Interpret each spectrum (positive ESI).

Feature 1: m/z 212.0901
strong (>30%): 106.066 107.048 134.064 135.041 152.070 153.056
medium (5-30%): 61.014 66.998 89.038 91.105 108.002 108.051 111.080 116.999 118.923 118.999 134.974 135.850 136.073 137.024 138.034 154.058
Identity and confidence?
Ion C10H14NO4+, likely [M+H]+ of C10H13NO4; structure open. Retention time: 1.5 min.
Annotated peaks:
- 89.038 C7H5+
- 106.066 C7H8N+
- 107.048 C7H7O+
- 111.080 C7H11O+
- 137.024 C7H5O3+ (loss of C3H9NO)
- 152.070 C8H10NO2+ (loss of C2H4O2)
- 153.056 C8H9O3+ (loss of C2H5NO)
Chance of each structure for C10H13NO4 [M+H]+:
- methyl 3-hydroxytyrosinate, COC(=O)C(N)Cc1ccc(O)c(O)c1: 0.43
- other: 0.57

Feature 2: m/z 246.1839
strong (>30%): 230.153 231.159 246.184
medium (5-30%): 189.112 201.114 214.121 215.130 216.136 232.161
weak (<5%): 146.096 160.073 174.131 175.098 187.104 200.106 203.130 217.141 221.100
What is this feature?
Ion C16H24NO+, likely [M+H]+ of C16H23NO; structure open. Retention time: 6.5 min.
Annotated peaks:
- 146.096 C10H12N+
- 216.136 C14H18NO+ (loss of C2H6)
- 230.153 C15H20NO+ (loss of CH4)
- 246.184 precursor
Chance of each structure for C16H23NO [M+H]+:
- 5,7-ditert-butyl-2-methyl-1,3-benzoxazole, Cc1nc2cc(C(C)(C)C)cc(C(C)(C)C)c2o1: 0.33
- 6,8-ditert-butyl-2H-pyrano[2,3-c]pyridine, CC(C)(C)c1cc2c(c(C(C)(C)C)n1)OCC=C2: 0.04
- other: 0.63

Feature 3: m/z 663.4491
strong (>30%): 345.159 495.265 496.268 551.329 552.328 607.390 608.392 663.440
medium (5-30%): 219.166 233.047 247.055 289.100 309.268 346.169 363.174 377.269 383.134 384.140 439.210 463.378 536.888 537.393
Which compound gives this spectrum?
The ion is C42H64O4P+. Retention time: 7.4 min.
Annotated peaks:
- 495.265 C30H40O4P+
- 551.329 C34H48O4P+
- 607.390 C38H56O4P+ (loss of C4H8)
Chance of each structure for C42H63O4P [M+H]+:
- Tris(2,4-di-tert-butylphenyl)phosphate, CC(C)(C)c1ccc(OP(=O)(Oc2ccc(C(C)(C)C)cc2C(C)(C)C)Oc2ccc(C(C)(C)C)cc2C(C)(C)C)c(C(C)(C)C)c1: 0.21
- tris(2,6-ditert-butylphenyl) phosphate, CC(C)(C)c1cccc(C(C)(C)C)c1OP(=O)(Oc1c(C(C)(C)C)cccc1C(C)(C)C)Oc1c(C(C)(C)C)cccc1C(C)(C)C: 0.06
- other: 0.73

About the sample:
Mass spectrometer: maXis
Preparation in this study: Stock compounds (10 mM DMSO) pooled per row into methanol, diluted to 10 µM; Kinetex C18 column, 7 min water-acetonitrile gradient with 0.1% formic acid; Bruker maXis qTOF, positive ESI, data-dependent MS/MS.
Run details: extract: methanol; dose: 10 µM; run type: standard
Title: NIH Pharmacologically Active Library
Repository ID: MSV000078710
